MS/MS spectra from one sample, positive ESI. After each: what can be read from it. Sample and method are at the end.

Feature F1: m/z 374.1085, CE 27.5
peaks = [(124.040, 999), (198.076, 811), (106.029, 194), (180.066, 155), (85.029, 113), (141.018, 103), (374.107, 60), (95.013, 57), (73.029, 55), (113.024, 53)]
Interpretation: Likely formula C15H19NO10 ([M+H]+, ion C15H20NO10+). Class: Organooxygen compounds.
Annotated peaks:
73.029 C3H5O2+
85.029 C4H5O2+
95.013 C5H3O2+
106.029 C6H4NO+
113.024 C5H5O3+
124.040 C6H6NO2+
141.018 C6H5O4+
180.066 C9H10NO3+
198.076 C9H12NO4+
374.107 C15H20NO10+ (precursor)
Chance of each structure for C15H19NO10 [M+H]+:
O=C(OCC(O)COC1OC(C(=O)O)C(O)C(O)C1O)c1cccnc1 (in silico): 15%
O=C(OCC(CO)OC1OC(C(=O)O)C(O)C(O)C1O)c1cccnc1 (in silico): 6%
none of these: 79%

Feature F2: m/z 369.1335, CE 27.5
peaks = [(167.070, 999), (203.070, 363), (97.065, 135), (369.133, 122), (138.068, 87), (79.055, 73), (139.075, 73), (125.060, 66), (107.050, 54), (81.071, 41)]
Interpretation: Likely formula C21H20O6 ([M+H]+, ion C21H21O6+).
Annotated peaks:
79.055 C6H7+
81.071 C6H9+
97.065 C6H9O+
107.050 C7H7O+
125.060 C7H9O2+
139.075 C8H11O2+
167.070 C9H11O3+
203.070 C12H11O3+
369.133 C21H21O6+ (precursor)

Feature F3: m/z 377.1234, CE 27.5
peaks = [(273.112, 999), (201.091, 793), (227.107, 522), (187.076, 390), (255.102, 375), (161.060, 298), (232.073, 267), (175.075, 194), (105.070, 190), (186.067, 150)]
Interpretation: Likely formula C19H20O8 ([M+H]+, ion C19H21O8+).
Annotated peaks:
105.070 C8H9+
161.060 C10H9O2+
175.075 C11H11O2+
186.067 C12H10O2+•
187.076 C12H11O2+
201.091 C13H13O2+
227.107 C15H15O2+
232.073 C13H12O4+•
255.102 C16H15O3+
273.112 C16H17O4+

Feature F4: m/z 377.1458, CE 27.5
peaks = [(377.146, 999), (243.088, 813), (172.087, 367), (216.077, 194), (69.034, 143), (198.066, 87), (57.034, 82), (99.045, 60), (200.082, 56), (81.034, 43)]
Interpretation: Putatively Riboflavin (C17H20N4O6, [M+H]+): Cc1cc2nc3c(=O)[nH]c(=O)nc-3n(CC(O)C(O)C(O)CO)c2cc1C. (Pteridines and derivatives).
Annotated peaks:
57.034 C3H5O+
69.034 C4H5O+
81.034 C5H5O+
99.045 C5H7O2+
172.087 C10H10N3+
198.066 C11H8N3O+
200.082 C11H10N3O+
216.077 C11H10N3O2+
243.088 C12H11N4O2+ (*n1c2nc(=O)[nH]c(=O)c-2nc2cc(C)c(C)cc21)
377.146 C17H21N4O6+ (precursor)

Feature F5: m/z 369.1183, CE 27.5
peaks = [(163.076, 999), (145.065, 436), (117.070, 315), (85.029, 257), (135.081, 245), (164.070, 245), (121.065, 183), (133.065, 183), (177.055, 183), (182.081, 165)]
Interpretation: Composition C17H21O9+; not identified further.
Annotated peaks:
85.029 C4H5O2+
117.070 C9H9+
121.065 C8H9O+
133.065 C9H9O+
135.081 C9H11O+
145.065 C10H9O+
163.076 C10H11O2+
177.055 C10H9O3+
Chance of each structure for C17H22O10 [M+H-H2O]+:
O=C(O)CC(=O)OCC1OC(OCCc2ccc(O)cc2)C(O)C(O)C1O: 12%
none of these: 88%

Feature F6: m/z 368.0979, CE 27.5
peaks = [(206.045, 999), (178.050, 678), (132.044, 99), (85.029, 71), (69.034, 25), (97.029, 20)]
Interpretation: Composition C16H18NO9+; not identified further.
Annotated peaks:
85.029 C4H5O2+
132.044 C8H6NO+
178.050 C9H8NO3+
206.045 C10H8NO4+

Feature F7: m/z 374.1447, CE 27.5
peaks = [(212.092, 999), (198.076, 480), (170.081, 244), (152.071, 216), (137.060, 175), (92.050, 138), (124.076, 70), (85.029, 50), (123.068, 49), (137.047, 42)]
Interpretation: Composition C16H24NO9+; not identified further.
Annotated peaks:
85.029 C4H5O2+
92.050 C6H6N+
124.076 C7H10NO+
137.060 C8H9O2+
152.071 C8H10NO2+
170.081 C8H12NO3+
198.076 C9H12NO4+
212.092 C10H14NO4+

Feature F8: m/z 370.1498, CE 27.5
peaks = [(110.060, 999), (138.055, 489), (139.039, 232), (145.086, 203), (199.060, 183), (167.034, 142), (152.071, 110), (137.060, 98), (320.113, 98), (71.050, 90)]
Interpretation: Ion formula probably C17H24NO8+.
Annotated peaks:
71.050 C4H7O+
110.060 C6H8NO+
137.060 C8H9O2+
138.055 C7H8NO2+
139.039 C7H7O3+
145.086 C7H13O3+
152.071 C8H10NO2+
167.034 C8H7O4+
199.060 C9H11O5+
320.113 C16H18NO6+ (loss of CH6O2)

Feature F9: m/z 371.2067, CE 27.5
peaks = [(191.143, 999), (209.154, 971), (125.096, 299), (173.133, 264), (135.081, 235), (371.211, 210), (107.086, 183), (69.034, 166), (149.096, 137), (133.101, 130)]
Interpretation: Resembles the [M+H]+ spectrum of icariside B5 (CC1=CC(=O)CC(C)(C)C1(O)CCC(C)OC1OC(CO)C(O)C(O)C1O, m/z 389.2170); the precursor differs by -H2O. Ion formula C19H31O7+. Reads as water lost: an anhydro form, or an in-source dehydration ion of the same compound. Treat the relationship as a lead only.
Annotated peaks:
69.034 C4H5O+
107.086 C8H11+
125.096 C8H13O+
133.101 C10H13+
135.081 C9H11O+
149.096 C10H13O+
173.133 C13H17+
191.143 C13H19O+
209.154 C13H21O2+
371.211 C19H31O7+ (precursor)

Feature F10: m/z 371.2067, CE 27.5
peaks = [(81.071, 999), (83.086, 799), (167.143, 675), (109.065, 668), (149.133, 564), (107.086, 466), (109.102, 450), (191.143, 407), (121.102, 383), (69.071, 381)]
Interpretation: Composition C19H31O7+; not identified further.
Annotated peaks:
69.071 C5H9+
81.071 C6H9+
83.086 C6H11+
107.086 C8H11+
109.065 C7H9O+
109.102 C8H13+
121.102 C9H13+
149.133 C11H17+
167.143 C11H19O+
191.143 C13H19O+

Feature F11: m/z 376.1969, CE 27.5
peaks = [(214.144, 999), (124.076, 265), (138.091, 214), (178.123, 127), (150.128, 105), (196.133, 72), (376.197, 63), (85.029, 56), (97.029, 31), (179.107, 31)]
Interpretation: Likely formula C17H29NO8 ([M+H]+, ion C17H30NO8+).
Annotated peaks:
85.029 C4H5O2+
124.076 C7H10NO+
138.091 C8H12NO+
150.128 C10H16N+
178.123 C11H16NO+
196.133 C11H18NO2+
214.144 C11H20NO3+
376.197 C17H30NO8+ (precursor)

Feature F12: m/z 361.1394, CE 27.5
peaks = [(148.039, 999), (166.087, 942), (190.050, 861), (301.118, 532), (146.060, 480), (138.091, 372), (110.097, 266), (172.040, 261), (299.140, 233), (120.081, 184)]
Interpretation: Likely formula C18H20N2O6 ([M+H]+, ion C18H21N2O6+).
Annotated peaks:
110.097 C7H12N+
120.081 C8H10N+
138.091 C8H12NO+
146.060 C9H8NO+
148.039 C8H6NO2+
166.087 C9H12NO2+
172.040 C10H6NO2+
190.050 C10H8NO3+
299.140 C17H19N2O3+ (loss of CH2O3)
301.118 C16H17N2O4+ (loss of C2H4O2)

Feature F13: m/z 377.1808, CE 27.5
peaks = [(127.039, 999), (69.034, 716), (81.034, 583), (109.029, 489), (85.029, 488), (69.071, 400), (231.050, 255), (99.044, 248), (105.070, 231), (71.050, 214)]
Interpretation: Composition C17H29O9+; not identified further.
Annotated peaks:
69.034 C4H5O+
69.071 C5H9+
71.050 C4H7O+
81.034 C5H5O+
85.029 C4H5O2+
99.044 C5H7O2+
105.070 C8H9+
109.029 C6H5O2+
127.039 C6H7O3+
231.050 C9H11O7+

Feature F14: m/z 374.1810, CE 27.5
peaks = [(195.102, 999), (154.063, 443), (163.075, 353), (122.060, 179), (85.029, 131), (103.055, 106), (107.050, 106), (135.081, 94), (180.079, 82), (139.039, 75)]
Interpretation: Likely formula C17H24O8 ([M+NH4]+, ion C17H28NO8+).
Annotated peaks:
85.029 C4H5O2+
103.055 C8H7+
107.050 C7H7O+
135.081 C9H11O+
139.039 C7H7O3+
154.063 C8H10O3+•
163.075 C10H11O2+
195.102 C11H15O3+

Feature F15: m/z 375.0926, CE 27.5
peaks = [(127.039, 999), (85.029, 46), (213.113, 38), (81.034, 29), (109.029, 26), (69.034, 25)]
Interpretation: Composition C15H19O11+; not identified further.
Annotated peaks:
85.029 C4H5O2+
127.039 C6H7O3+

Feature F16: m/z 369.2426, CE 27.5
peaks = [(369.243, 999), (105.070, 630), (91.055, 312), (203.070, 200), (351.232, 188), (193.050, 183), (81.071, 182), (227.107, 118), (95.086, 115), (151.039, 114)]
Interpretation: Composition C24H33O3+; not identified further.
Annotated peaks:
81.071 C6H9+
91.055 C7H7+
95.086 C7H11+
105.070 C8H9+
151.039 C8H7O3+
203.070 C12H11O3+
227.107 C15H15O2+
351.232 C24H31O2+ (loss of H2O)
369.243 C24H33O3+ (precursor)

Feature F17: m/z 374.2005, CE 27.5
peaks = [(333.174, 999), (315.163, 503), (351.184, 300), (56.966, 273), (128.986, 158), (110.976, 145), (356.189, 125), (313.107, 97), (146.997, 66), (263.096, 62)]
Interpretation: Unassigned.

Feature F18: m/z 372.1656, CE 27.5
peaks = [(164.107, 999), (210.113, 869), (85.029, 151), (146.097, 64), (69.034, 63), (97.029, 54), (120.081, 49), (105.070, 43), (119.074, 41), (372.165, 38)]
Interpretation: Likely formula C17H25NO8 ([M+H]+, ion C17H26NO8+). Class: Carboxylic acids and derivatives.
Annotated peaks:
69.034 C4H5O+
85.029 C4H5O2+
97.029 C5H5O2+
105.070 C8H9+
120.081 C8H10N+
146.097 C10H12N+
164.107 C10H14NO+
210.113 C11H16NO3+
372.165 C17H26NO8+ (precursor)
Chance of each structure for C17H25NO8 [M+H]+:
O=C(O)C(Cc1ccccc1)NCCOC1OC(CO)C(O)C(O)C1O (in silico): 21%
none of these: 79%

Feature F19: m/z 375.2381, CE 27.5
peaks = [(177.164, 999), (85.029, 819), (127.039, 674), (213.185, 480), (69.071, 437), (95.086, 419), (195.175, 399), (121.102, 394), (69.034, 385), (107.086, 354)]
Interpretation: Composition C19H35O7+; not identified further.
Annotated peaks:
69.034 C4H5O+
69.071 C5H9+
85.029 C4H5O2+
95.086 C7H11+
107.086 C8H11+
121.102 C9H13+
127.039 C6H7O3+
177.164 C13H21+
195.175 C13H23O+
213.185 C13H25O2+

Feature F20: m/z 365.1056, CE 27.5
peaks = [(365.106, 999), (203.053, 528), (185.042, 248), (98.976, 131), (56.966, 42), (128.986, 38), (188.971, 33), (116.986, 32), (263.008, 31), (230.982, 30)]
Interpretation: Likely formula C12H22O11 ([M+Na]+, ion C12H22NaO11+).
Annotated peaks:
185.042 C6H10NaO5+
203.053 C6H12NaO6+
365.106 C12H22NaO11+ (precursor)

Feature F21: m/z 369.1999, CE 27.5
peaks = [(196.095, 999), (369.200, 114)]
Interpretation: Composition C16H30N2NaO6+; not identified further.
Annotated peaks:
196.095 C8H15NNaO3+
369.200 C16H30N2NaO6+ (precursor)

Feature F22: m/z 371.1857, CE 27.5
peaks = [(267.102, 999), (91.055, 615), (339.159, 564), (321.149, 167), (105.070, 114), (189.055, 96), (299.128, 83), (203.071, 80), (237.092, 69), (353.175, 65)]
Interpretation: Likely formula C22H26O5 ([M+H]+, ion C22H27O5+).
Annotated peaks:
91.055 C7H7+
105.070 C8H9+
189.055 C11H9O3+
203.071 C12H11O3+
237.092 C16H13O2+
267.102 C17H15O3+
299.128 C18H19O4+ (loss of C4H8O)
321.149 C21H21O3+ (loss of CH6O2)
339.159 C21H23O4+ (loss of CH4O)
353.175 C22H25O4+ (loss of H2O)

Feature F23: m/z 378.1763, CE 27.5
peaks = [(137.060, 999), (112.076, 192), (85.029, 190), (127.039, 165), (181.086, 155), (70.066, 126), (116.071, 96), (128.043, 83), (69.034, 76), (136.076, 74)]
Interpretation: Likely formula C16H24O9 ([M+NH4]+, ion C16H28NO9+).
Annotated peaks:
69.034 C4H5O+
85.029 C4H5O2+
127.039 C6H7O3+
137.060 C8H9O2+
181.086 C10H13O3+
Chance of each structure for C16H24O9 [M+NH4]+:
COc1cc(OC2OC(CO)C(O)C(O)C2O)ccc1CC(O)CO: 8%
COc1cc(CC(O)CO)ccc1OC1OC(CO)C(O)C(O)C1O: 5%
none of these: 87%

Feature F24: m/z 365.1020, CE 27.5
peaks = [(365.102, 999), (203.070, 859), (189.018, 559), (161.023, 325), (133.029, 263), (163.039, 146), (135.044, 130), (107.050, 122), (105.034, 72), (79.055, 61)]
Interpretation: Composition C21H17O6+; not identified further.
Annotated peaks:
79.055 C6H7+
105.034 C7H5O+
107.050 C7H7O+
133.029 C8H5O2+
135.044 C8H7O2+
161.023 C9H5O3+
163.039 C9H7O3+
203.070 C12H11O3+
365.102 C21H17O6+ (precursor)

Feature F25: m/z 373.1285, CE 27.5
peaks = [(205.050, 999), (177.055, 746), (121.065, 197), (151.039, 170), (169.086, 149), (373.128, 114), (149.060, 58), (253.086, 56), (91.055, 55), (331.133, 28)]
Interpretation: Likely formula C20H20O7 ([M+H]+, ion C20H21O7+).
Annotated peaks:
91.055 C7H7+
121.065 C8H9O+
149.060 C9H9O2+
151.039 C8H7O3+
169.086 C9H13O3+
177.055 C10H9O3+
205.050 C11H9O4+
253.086 C16H13O3+
373.128 C20H21O7+ (precursor)

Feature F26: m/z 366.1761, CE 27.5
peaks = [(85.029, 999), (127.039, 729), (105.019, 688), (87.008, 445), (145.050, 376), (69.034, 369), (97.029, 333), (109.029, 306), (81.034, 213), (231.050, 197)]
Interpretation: Likely formula C15H24O9 ([M+NH4]+, ion C15H28NO9+).
Annotated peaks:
69.034 C4H5O+
81.034 C5H5O+
85.029 C4H5O2+
87.008 C3H3O3+
97.029 C5H5O2+
105.019 C3H5O4+
109.029 C6H5O2+
127.039 C6H7O3+
145.050 C6H9O4+
Chance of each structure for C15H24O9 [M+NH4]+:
CCC=CCCOC1OC(COC(=O)CC(=O)O)C(O)C(O)C1O: 43%
none of these: 57%

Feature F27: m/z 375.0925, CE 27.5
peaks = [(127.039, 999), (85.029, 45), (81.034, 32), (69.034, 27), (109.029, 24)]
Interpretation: Composition C15H19O11+; not identified further.
Annotated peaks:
85.029 C4H5O2+
127.039 C6H7O3+

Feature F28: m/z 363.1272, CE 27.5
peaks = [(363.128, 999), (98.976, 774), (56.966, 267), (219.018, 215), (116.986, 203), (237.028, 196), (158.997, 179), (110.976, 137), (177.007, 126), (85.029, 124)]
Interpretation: No annotation.

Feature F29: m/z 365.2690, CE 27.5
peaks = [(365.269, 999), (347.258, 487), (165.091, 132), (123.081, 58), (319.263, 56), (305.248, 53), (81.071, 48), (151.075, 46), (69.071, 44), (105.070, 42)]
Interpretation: Composition C22H37O4+; not identified further.
Annotated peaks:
69.071 C5H9+
81.071 C6H9+
105.070 C8H9+
123.081 C8H11O+
151.075 C9H11O2+
165.091 C10H13O2+
305.248 C20H33O2+ (loss of C2H4O2)
319.263 C21H35O2+ (loss of CH2O2)
347.258 C22H35O3+ (loss of H2O)
365.269 C22H37O4+ (precursor)

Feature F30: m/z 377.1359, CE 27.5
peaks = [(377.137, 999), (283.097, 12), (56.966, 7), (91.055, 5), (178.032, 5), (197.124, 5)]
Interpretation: No confident match or formula.

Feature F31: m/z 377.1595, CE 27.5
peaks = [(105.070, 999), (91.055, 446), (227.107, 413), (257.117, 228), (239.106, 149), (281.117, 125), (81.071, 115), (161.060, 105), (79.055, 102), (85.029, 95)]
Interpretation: Likely formula C20H24O7 ([M+H]+, ion C20H25O7+). Class: Stilbenes.
Annotated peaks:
79.055 C6H7+
81.071 C6H9+
85.029 C4H5O2+
91.055 C7H7+
105.070 C8H9+
161.060 C10H9O2+
227.107 C15H15O2+
239.106 C16H15O2+
257.117 C16H17O3+
281.117 C18H17O3+ (loss of C2H8O4)

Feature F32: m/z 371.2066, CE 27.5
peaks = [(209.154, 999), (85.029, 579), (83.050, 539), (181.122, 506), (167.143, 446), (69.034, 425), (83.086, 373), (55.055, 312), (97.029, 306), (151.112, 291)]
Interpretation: Composition C19H31O7+; not identified further.
Annotated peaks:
55.055 C4H7+
69.034 C4H5O+
83.050 C5H7O+
83.086 C6H11+
85.029 C4H5O2+
97.029 C5H5O2+
151.112 C10H15O+
167.143 C11H19O+
181.122 C11H17O2+
209.154 C13H21O2+

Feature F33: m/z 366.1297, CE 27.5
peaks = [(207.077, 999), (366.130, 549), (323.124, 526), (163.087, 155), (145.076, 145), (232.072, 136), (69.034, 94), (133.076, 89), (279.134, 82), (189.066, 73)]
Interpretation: Likely formula C16H19N3O7 ([M+H]+, ion C16H20N3O7+).
Annotated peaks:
69.034 C4H5O+
133.076 C8H9N2+
145.076 C9H9N2+
163.087 C9H11N2O+
189.066 C10H9N2O2+
207.077 C10H11N2O3+
232.072 C11H10N3O3+
279.134 C14H19N2O4+ (loss of C2HNO3)
323.124 C15H19N2O6+ (loss of HNCO)
366.130 C16H20N3O7+ (precursor)

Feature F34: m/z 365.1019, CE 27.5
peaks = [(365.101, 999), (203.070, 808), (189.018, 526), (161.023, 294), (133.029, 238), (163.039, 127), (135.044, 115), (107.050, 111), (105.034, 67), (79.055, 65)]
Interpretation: Likely formula C21H16O6 ([M+H]+, ion C21H17O6+).
Annotated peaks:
79.055 C6H7+
105.034 C7H5O+
107.050 C7H7O+
133.029 C8H5O2+
135.044 C8H7O2+
161.023 C9H5O3+
163.039 C9H7O3+
203.070 C12H11O3+
365.101 C21H17O6+ (precursor)

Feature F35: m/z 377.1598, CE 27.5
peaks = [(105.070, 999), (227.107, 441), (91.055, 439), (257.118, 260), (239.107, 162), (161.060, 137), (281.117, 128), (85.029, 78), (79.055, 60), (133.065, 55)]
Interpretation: Likely formula C20H24O7 ([M+H]+, ion C20H25O7+). Class: Stilbenes.
Annotated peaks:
79.055 C6H7+
85.029 C4H5O2+
91.055 C7H7+
105.070 C8H9+
133.065 C9H9O+
161.060 C10H9O2+
227.107 C15H15O2+
239.107 C16H15O2+
257.118 C16H17O3+
281.117 C18H17O3+ (loss of C2H8O4)

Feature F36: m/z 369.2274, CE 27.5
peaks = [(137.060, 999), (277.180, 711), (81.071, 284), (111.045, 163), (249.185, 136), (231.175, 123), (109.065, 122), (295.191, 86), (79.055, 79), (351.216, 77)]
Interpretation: Composition C20H33O6+; not identified further.
Annotated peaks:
79.055 C6H7+
81.071 C6H9+
109.065 C7H9O+
111.045 C6H7O2+
137.060 C8H9O2+
231.175 C16H23O+
249.185 C16H25O2+
277.180 C17H25O3+ (loss of C3H8O3)
295.191 C17H27O4+ (loss of C3H6O2)
351.216 C20H31O5+ (loss of H2O)

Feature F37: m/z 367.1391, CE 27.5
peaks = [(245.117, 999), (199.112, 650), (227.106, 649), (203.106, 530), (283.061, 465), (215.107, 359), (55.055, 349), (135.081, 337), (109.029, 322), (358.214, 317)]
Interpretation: Likely formula C18H22O8 ([M+H]+, ion C18H23O8+).
Annotated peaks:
55.055 C4H7+
109.029 C6H5O2+
135.081 C9H11O+
199.112 C14H15O+
203.106 C13H15O2+
215.107 C14H15O2+
227.106 C15H15O2+
245.117 C15H17O3+
283.061 C16H11O5+ (loss of C2H12O3)

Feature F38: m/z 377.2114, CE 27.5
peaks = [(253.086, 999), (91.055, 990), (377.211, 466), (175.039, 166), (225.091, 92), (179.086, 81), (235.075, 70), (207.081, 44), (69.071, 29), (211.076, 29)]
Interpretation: Composition C25H29O3+; not identified further.
Annotated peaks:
91.055 C7H7+
175.039 C10H7O3+
179.086 C14H11+
207.081 C15H11O+
225.091 C15H13O2+
235.075 C16H11O2+
253.086 C16H13O3+
377.211 C25H29O3+ (precursor)
Chance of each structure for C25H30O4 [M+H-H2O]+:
CC(C)=CCCC(C)=CCc1c(O)cc(CCc2ccccc2)c(C(=O)O)c1O: 25%
none of these: 75%

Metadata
Study organism: Amorpha fruticosa
Mass spectrometer: Q Exactive
Data set: Reference metabolome of Amorpha fruticosa, several tissues, redundant spectra removed
